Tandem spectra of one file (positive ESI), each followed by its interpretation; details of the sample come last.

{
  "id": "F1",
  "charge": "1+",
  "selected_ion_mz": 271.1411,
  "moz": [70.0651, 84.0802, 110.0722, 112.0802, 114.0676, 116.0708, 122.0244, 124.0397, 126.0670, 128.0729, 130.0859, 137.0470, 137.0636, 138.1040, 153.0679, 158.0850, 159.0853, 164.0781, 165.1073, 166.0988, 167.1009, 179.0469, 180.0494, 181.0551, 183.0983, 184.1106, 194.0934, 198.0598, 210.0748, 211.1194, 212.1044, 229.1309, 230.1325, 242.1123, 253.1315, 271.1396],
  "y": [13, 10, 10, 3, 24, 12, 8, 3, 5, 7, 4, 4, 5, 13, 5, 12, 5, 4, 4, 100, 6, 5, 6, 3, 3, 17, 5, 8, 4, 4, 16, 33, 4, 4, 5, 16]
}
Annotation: Likely formula C11H18N4O4 ([M+H]+, ion C11H19N4O4+). Class: Carboxylic acids and derivatives. tR 0.3 min.
Peak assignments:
70.0651: C4H8N+
110.0722: C5H8N3+ (loss of C6H11NO4)
114.0676: C4H8N3O+ (loss of C7H11NO3)
116.0708: C5H10NO2+ (loss of C6H9N3O2)
122.0244: C6H4NO2+ (loss of C5H15N3O2)
126.0670: C5H8N3O+ (loss of C6H11NO3)
138.1040: C7H12N3+ (loss of C4H7NO4)
158.0850: C10H10N2+•
166.0988: C8H12N3O+ (loss of C3H7NO3)
179.0469: C8H7N2O3+ (loss of C3H12N2O)
194.0934: C9H12N3O2+ (loss of C2H7NO2)
211.1194: C9H15N4O2+ (loss of C2H4O2)
212.1044: C9H14N3O3+ (loss of C2H5NO)
229.1309: C9H17N4O3+ (loss of C2H2O)
253.1315: C11H17N4O3+ (loss of H2O)
271.1396: C11H19N4O4+ precursor
Chance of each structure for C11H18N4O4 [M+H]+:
CC(=O)NC(CCCNc1nc(O)c(C)[nH]1)C(=O)O: 0.50
none of these: 0.50

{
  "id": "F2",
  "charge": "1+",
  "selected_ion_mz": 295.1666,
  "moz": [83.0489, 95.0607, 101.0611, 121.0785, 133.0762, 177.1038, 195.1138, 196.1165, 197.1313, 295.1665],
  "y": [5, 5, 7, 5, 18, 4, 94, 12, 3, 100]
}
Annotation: Composition C15H23N2O4+; not identified further. tR 2.4 min.
Peak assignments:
83.0489: C5H7O+
95.0607: C5H7N2+
101.0611: C5H9O2+ (loss of C10H14N2O2)
133.0762: C8H9N2+ (loss of C7H14O4)
195.1138: C10H15N2O2+ (loss of C5H8O2)
295.1665: C15H23N2O4+ precursor

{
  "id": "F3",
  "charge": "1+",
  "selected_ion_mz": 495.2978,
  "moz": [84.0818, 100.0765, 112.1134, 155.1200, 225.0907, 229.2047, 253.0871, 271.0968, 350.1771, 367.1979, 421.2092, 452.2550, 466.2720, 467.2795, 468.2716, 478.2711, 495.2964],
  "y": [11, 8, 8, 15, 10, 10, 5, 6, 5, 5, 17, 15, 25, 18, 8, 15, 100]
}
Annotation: Likely formula C28H38N4O4 ([M+H]+, ion C28H39N4O4+). tR 2.9 min.
Peak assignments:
84.0818: C5H10N+
100.0765: C5H10NO+
112.1134: C7H14N+
225.0907: C13H11N3O+•
229.2047: C11H25N4O+
253.0871: C16H13O3+
350.1771: C22H24NO3+ (loss of C6H15N3O)
452.2550: C26H34N3O4+ (loss of C2H5N)
466.2720: C27H36N3O4+ (loss of CH3N)
467.2795: C27H37N3O4+•
478.2711: C28H36N3O4+ (loss of NH3)
495.2964: C28H39N4O4+ precursor
Chance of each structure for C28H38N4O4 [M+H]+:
O=C1CC2NCCCNCCCCN(CCCN1)C(=O)CCc1ccc(O)c(c1)Oc1ccc2cc1 (in silico): 0.08
O=C1CC2NCCCNCCCCN(CCCN1)C(=O)C(Cc1ccc(O)cc1)c1cc2ccc1O (in silico): 0.03
none of these: 0.89

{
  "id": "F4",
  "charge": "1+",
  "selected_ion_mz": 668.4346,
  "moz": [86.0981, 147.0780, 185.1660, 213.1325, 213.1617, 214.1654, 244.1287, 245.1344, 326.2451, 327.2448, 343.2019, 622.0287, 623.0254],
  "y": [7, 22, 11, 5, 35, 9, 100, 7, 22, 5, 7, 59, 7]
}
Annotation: Likely formula C32H57N7O8 ([M+H]+, ion C32H58N7O8+). tR 3.4 min.
Peak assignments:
147.0780: C5H11N2O3+
185.1660: C10H21N2O+
213.1617: C11H21N2O2+
244.1287: C8H16N6O3+•
326.2451: C17H32N3O3+
327.2448: C21H31N2O+

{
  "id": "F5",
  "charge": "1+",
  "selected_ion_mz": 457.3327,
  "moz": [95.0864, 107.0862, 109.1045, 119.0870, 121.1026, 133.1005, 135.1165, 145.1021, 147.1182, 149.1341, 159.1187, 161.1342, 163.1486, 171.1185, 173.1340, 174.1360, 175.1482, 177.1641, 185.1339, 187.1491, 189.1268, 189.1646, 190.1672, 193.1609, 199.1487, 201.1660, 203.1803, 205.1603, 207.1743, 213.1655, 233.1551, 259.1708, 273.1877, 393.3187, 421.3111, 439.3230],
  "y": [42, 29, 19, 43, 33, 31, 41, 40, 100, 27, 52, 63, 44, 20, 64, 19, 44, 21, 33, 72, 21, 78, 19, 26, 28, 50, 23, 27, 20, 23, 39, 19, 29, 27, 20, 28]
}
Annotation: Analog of Platanic acid (CC(=O)C1CCC2(C(=O)O)CCC3(C)C(CCC4C5(C)CCC(O)C(C)(C)C5CCC43C)C12); mass difference -2.0157, -H2. 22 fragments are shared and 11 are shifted. That gives C29H44O4 ([M+H]+). Treat the relationship as a lead only. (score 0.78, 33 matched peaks). tR 5.3 min.
Peak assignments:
95.0864: C7H11+
107.0862: C8H11+
119.0870: C9H11+
121.1026: C9H13+
145.1021: C11H13+
147.1182: C11H15+
149.1341: C11H17+
159.1187: C12H15+
161.1342: C12H17+
163.1486: C12H19+
171.1185: C13H15+
173.1340: C13H17+
175.1482: C13H19+
177.1641: C13H21+
185.1339: C14H17+
187.1491: C14H19+
189.1646: C14H21+
199.1487: C15H19+
201.1660: C15H21+
203.1803: C15H23+
205.1603: C14H21O+
213.1655: C16H21+
233.1551: C15H21O2+
393.3187: C28H41O+ (loss of CH2O2 + H2O)
421.3111: C29H41O2+ (loss of 2 H2O)
439.3230: C29H43O3+ (loss of H2O)

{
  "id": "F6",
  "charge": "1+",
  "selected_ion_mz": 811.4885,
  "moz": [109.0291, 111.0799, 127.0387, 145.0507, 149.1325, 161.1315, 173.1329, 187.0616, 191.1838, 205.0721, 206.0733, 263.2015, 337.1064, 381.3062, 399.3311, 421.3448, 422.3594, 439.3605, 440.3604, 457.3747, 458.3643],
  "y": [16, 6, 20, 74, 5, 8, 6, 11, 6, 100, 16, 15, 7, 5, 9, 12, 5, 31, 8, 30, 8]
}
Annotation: Likely formula C43H70O14 ([M+H]+, ion C43H71O14+). Class: Prenol lipids. tR 5.4 min.
Peak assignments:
109.0291: C6H5O2+
145.0507: C6H9O4+
149.1325: C11H17+
173.1329: C13H17+
187.0616: C8H11O5+
205.0721: C8H13O6+
263.2015: C17H27O2+
439.3605: C30H47O2+

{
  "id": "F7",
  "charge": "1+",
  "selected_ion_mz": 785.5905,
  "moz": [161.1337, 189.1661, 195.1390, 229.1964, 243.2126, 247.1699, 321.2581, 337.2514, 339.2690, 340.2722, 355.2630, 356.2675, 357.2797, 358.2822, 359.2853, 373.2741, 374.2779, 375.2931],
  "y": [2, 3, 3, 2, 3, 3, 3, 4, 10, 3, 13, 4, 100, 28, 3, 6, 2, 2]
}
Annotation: Composition C48H81O8+; not identified further. Class: Steroids and steroid derivatives. tR 6.1 min.
Peak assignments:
339.2690: C24H35O+
357.2797: C24H37O2+
373.2741: C24H37O3+
Chance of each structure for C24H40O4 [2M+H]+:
Deoxycholic acid, CC(CCC(=O)O)C1CCC2C3CCC4CC(O)CCC4(C)C3CC(O)C12C: 0.30
ChenoDeoxyCholic acid, CC(CCC(=O)O)C1CCC2C3C(O)CC4CC(O)CCC4(C)C3CCC12C: 0.13
Hyodeoxycholic acid, CC(CCC(=O)O)C1CCC2C3CC(O)C4CC(O)CCC4(C)C3CCC12C: 0.05
CC(CCC(=O)O)C1CCC2C3CCC4CC(O)CCC4(C)C3C(O)CC12C: 0.04
1beta,3alpha-Dihydroxy-5beta-cholan-24-oic Acid, CC(CCC(=O)O)C1CCC2C3CCC4CC(O)CC(O)C4(C)C3CCC12C: 0.03
none of these: 0.45

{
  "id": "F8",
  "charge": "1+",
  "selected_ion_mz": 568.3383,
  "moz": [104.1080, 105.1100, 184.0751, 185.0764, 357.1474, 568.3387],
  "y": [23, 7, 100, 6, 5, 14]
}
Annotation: Level 3: LPC 22:6 | C30H50NO7P | [M+H]+. Double-bond position and branching are not determined. tR 6.3 min.
Peak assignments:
104.1080: C5H14NO+
184.0751: C5H15NO4P+
357.1474: C17H26O6P+
568.3387: C30H51NO7P+ precursor

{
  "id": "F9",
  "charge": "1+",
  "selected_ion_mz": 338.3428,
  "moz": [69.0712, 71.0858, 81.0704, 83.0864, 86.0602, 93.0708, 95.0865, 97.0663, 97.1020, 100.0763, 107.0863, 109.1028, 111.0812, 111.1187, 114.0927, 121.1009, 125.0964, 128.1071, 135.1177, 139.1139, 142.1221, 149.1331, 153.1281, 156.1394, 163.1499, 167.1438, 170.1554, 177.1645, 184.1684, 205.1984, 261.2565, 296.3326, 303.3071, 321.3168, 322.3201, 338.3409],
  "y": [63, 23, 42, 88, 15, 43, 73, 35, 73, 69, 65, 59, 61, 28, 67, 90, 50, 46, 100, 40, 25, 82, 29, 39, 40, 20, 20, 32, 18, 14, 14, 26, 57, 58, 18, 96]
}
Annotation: C22H43NO, seen as [M+H]+: FA 22:1 amide. The chain is known only by its carbons and double bonds. tR 9.2 min.
Peak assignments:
69.0712: C5H9+
71.0858: C5H11+
81.0704: C6H9+
83.0864: C6H11+
86.0602: C4H8NO+
93.0708: C7H9+
95.0865: C7H11+
97.0663: C6H9O+
97.1020: C7H13+
100.0763: C5H10NO+
107.0863: C8H11+
109.1028: C8H13+
111.0812: C7H11O+
114.0927: C6H12NO+
125.0964: C8H13O+
128.1071: C7H14NO+
135.1177: C10H15+
149.1331: C11H17+ (loss of C11H27NO)
153.1281: C10H17O+ (loss of C12H27N)
156.1394: C9H18NO+ (loss of C13H26)
163.1499: C12H19+ (loss of C10H25NO)
167.1438: C11H19O+ (loss of C11H25N)
170.1554: C10H20NO+ (loss of C12H24)
177.1645: C13H21+ (loss of C9H23NO)
303.3071: C22H39+ (loss of H2O + NH3)
321.3168: C22H41O+ (loss of NH3)
338.3409: C22H44NO+ precursor

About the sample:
Organism or sample type: Mus musculus
Mass spectrometer: maXis
Preparation in this study: Extraction with 50% MeOH containing sulfamethazine, resuspended in 50% MeOH; C18 reversed-phase UHPLC, Bruker maXis Impact, positive mode LC-MS/MS.
Sample metadata: latitude and longitude as deposited: 34.15 N, 118.14 W; extract: 50% methanol; material: fecal pellet; treatment: DREADD stimulation; genotype: TH-Cre; time: post-injection day 5; method: C18 UHPLC maXis positive
Data set: Caltech - Metabolomics Mouse Gut Samples
